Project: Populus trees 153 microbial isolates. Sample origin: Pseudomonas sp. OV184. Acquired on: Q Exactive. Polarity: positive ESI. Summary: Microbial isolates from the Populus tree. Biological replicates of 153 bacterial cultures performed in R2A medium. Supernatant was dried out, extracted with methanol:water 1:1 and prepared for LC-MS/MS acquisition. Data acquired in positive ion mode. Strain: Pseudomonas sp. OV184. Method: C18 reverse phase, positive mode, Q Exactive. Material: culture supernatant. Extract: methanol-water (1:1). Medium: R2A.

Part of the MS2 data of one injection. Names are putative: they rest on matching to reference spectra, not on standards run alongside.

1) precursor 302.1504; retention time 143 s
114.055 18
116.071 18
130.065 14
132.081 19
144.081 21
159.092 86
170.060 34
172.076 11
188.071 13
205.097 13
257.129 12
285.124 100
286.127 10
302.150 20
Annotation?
Level 3: C16H19N3O3 | [M+H]+ | trp-pro or isomer | NC(Cc1c[nH]c2ccccc12)C(=O)N1CCCC1C(=O)O.
Annotated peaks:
  132.081 C9H10N+
  144.081 C10H10N+
  159.092 C10H11N2+
  170.060 C11H8NO+
  257.129 C15H17N2O2+
  285.124 C16H17N2O3+
  302.150 C16H20N3O3+ precursor

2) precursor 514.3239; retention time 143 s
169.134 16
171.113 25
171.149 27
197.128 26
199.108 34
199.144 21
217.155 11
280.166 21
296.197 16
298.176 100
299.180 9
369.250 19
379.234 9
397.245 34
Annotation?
Ion C24H44N5O7+, likely [M+H]+ of C24H43N5O7; structure open.
Annotated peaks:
  169.134 C9H17N2O+
  171.113 C8H15N2O2+
  171.149 C9H19N2O+
  197.128 C10H17N2O2+
  199.108 C9H15N2O3+
  199.144 C10H19N2O2+
  217.155 C10H21N2O3+
  280.166 C14H22N3O3+
  296.197 C15H26N3O3+
  298.176 C14H24N3O4+
  369.250 C18H33N4O4+
  379.234 C19H31N4O4+
  397.245 C19H33N4O5+
Candidates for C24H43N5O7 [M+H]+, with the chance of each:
  CC(C)C(NC(=O)C(NC(=O)C(NC(=O)C1CCCN1C(=O)C(N)C(C)O)C(C)C)C(C)C)C(=O)O (in silico) (11%)
  other (89%)

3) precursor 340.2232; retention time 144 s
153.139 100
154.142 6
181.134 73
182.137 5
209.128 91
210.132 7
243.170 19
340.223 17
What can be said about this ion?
Ion C17H30N3O4+, likely [M+H]+ of C17H29N3O4; structure open.
Annotated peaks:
  153.139 C9H17N2+
  181.134 C10H17N2O+
  209.128 C11H17N2O2+
  243.170 C12H23N2O3+
  340.223 C17H30N3O4+ precursor

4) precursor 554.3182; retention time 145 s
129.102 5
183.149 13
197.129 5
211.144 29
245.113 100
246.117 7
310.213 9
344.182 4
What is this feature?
Ion C26H44N5O8+, likely [M+H]+ of C26H43N5O8; structure open.
Annotated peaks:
  183.149 C10H19N2O+
  197.129 C10H17N2O2+
  211.144 C11H19N2O2+
  245.113 C10H17N2O5+
  310.213 C16H28N3O3+
  344.182 C15H26N3O6+
Candidates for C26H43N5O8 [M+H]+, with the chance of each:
  CC(C)CC(N)C(=O)N1CCCC1C(=O)NC(C(=O)N1CCCC1C(=O)NC(CCC(=O)O)C(=O)O)C(C)C (in silico) (9%)
  CCC(C)C(N)C(=O)N1CCCC1C(=O)NC(C(=O)N1CCCC1C(=O)NC(CCC(=O)O)C(=O)O)C(C)C (in silico) (3%)
  other (88%)

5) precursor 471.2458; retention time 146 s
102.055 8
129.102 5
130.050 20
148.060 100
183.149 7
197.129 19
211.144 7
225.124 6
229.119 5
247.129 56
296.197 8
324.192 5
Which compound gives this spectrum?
Ion C21H35N4O8+, likely [M+H]+ of C21H34N4O8; structure open.
Annotated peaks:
  102.055 C4H8NO2+
  130.050 C5H8NO3+
  148.060 C5H10NO4+
  183.149 C10H19N2O+
  197.129 C10H17N2O2+
  211.144 C11H19N2O2+
  225.124 C11H17N2O3+
  229.119 C10H17N2O4+
  247.129 C10H19N2O5+
  296.197 C15H26N3O3+
  324.192 C16H26N3O4+

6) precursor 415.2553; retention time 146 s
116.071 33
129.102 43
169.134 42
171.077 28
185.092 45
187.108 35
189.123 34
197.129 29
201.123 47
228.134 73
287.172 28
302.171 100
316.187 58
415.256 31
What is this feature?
Ion C19H35N4O6+, likely [M+H]+ of C19H34N4O6; structure open.
Annotated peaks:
  116.071 C5H10NO2+
  169.134 C9H17N2O+
  171.077 C7H11N2O3+
  185.092 C8H13N2O3+
  187.108 C8H15N2O3+
  189.123 C8H17N2O3+
  197.129 C10H17N2O2+
  201.123 C9H17N2O3+
  228.134 C10H18N3O3+
  287.172 C12H23N4O4+
  302.171 C13H24N3O5+
  316.187 C14H26N3O5+
  415.256 C19H35N4O6+ precursor

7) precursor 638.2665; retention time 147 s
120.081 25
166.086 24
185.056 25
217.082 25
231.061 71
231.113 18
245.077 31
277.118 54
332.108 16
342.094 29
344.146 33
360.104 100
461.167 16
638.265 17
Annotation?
Ion C28H40N5O12+, likely [M+H]+ of C28H39N5O12; structure open.
Annotated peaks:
  166.086 C9H12NO2+
  185.056 C7H9N2O4+
  217.082 C8H13N2O5+
  231.061 C8H11N2O6+
  231.113 C13H15N2O2+
  245.077 C9H13N2O6+
  277.118 C14H17N2O4+
  342.094 C13H16N3O8+
  344.146 C14H22N3O7+
  360.104 C13H18N3O9+
  638.265 C28H40N5O12+ precursor

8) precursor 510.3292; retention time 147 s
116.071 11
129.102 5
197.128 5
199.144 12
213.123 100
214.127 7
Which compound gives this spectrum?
Ion formula C25H44N5O6+; adduct and structure open.
Annotated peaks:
  116.071 C5H10NO2+
  197.128 C10H17N2O2+
  199.144 C10H19N2O2+
  213.123 C10H17N2O3+

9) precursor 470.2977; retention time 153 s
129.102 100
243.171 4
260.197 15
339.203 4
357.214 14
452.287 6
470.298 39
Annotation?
Ion formula C22H40N5O6+; adduct and structure open.
Annotated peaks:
  243.171 C12H23N2O3+
  260.197 C12H26N3O3+
  339.203 C16H27N4O4+
  357.214 C16H29N4O5+
  452.287 C22H38N5O5+
  470.298 C22H40N5O6+ precursor

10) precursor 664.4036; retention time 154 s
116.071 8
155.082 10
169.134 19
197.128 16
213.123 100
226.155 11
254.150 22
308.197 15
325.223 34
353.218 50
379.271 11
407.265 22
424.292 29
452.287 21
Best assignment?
Ion C32H54N7O8+, likely [M+H]+ of C32H53N7O8; structure open.
Annotated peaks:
  116.071 C5H10NO2+
  155.082 C7H11N2O2+
  169.134 C9H17N2O+
  197.128 C10H17N2O2+
  213.123 C10H17N2O3+
  226.155 C11H20N3O2+
  254.150 C12H20N3O3+
  308.197 C16H26N3O3+
  452.287 C22H38N5O5+

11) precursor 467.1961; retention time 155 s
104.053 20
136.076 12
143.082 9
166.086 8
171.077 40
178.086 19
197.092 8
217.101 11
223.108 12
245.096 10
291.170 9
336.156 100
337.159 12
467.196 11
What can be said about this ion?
Ion C21H31N4O6S+, likely [M+H]+ of C21H30N4O6S; structure open.
Annotated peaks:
  104.053 C4H10NS+
  136.076 C8H10NO+
  143.082 C6H11N2O2+
  166.086 C9H12NO2+
  171.077 C7H11N2O3+
  178.086 C10H12NO2+
  197.092 C9H13N2O3+
  223.108 C11H15N2O3+
  291.170 C16H23N2O3+
  336.156 C16H22N3O5+
  467.196 C21H31N4O6S+ precursor
Candidates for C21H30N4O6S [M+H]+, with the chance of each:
  CSCCC(N)C(=O)N1CC(O)CC1C(=O)NCC(=O)NC(Cc1ccccc1)C(=O)O (in silico) (17%)
  other (83%)

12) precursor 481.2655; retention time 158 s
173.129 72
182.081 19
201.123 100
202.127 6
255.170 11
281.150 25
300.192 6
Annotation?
Ion C23H37N4O7+, likely [M+H]+ of C23H36N4O7; structure open.
Annotated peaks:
  173.129 C8H17N2O2+
  182.081 C9H12NO3+
  201.123 C9H17N2O3+
  255.170 C13H23N2O3+
  281.150 C14H21N2O4+
  300.192 C14H26N3O4+
Candidates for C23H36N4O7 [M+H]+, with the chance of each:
  CCC(C)C(NC(=O)C(N)CO)C(=O)NC(C(=O)NC(Cc1ccc(O)cc1)C(=O)O)C(C)C (in silico) (6%)
  CC(C)CC(NC(=O)C(N)CO)C(=O)NC(C(=O)NC(Cc1ccc(O)cc1)C(=O)O)C(C)C (in silico) (4%)
  other (90%)
